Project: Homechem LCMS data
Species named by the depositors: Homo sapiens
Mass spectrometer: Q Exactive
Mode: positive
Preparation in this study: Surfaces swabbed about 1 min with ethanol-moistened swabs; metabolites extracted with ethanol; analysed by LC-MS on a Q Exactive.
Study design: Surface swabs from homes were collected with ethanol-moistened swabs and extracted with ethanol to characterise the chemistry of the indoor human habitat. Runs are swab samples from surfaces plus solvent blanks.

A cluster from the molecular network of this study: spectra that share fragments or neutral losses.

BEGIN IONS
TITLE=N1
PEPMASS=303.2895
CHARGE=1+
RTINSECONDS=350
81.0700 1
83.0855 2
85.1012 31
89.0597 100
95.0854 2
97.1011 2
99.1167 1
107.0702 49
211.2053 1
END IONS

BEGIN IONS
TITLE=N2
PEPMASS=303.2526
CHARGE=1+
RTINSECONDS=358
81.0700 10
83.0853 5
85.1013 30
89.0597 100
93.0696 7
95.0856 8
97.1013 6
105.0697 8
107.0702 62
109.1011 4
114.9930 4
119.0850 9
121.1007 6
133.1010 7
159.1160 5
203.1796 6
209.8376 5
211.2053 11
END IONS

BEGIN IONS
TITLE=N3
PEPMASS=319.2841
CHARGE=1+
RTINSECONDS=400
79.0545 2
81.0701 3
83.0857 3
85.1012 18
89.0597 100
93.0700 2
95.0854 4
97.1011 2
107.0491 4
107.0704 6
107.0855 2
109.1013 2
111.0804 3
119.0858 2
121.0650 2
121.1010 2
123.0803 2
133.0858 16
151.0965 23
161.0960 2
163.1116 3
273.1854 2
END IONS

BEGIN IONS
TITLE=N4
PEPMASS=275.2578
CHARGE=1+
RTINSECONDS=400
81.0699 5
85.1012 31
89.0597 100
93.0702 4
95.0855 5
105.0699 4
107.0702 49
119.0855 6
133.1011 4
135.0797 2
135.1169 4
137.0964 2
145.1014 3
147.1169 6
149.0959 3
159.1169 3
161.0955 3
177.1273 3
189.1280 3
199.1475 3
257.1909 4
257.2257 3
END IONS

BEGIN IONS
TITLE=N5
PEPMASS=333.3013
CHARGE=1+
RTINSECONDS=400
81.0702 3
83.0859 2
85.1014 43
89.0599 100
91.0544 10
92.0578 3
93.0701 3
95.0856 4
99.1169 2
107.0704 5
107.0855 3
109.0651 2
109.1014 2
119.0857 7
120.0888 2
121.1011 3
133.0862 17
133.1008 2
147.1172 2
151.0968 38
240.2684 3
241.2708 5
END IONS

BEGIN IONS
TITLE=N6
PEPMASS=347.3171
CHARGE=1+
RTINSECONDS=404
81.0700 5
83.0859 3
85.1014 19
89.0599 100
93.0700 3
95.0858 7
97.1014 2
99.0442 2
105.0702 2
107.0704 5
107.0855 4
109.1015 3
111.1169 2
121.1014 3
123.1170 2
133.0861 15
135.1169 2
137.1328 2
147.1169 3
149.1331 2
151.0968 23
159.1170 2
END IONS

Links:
N3 to N6: +28.0330, +C2H4
N3 to N5: +14.0172, +CH2
N4 to N3: +44.0263, +C2H4O
N1 to N6: +44.0276, +C2H4O
N4 to N2: +27.9948, +CO

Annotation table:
N3: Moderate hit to Triethylene Glycol Monododecyl Ether, CCCCCCCCCCCCOCCOCCOCCO; C18H38O4 as [M+H]+. The formula is firmer than the structure. Branching and double-bond position are not determined by this spectrum.
N6: Composition C20H43O4+; not identified further.
N5: Fragment formulas: 151.0968 C6H15O4+, 119.0857 C9H11+, 91.0544 C7H7+, 85.1014 C6H13+. Composition C19H41O4+; not identified further.
N4: Likely formula C16H34O3 ([M+H]+, ion C16H35O3+). Likely class: Organooxygen compounds.
N1: Likely formula C18H38O3 ([M+H]+, ion C18H39O3+).
N2: Likely formula C17H34O4 ([M+H]+, ion C17H35O4+).
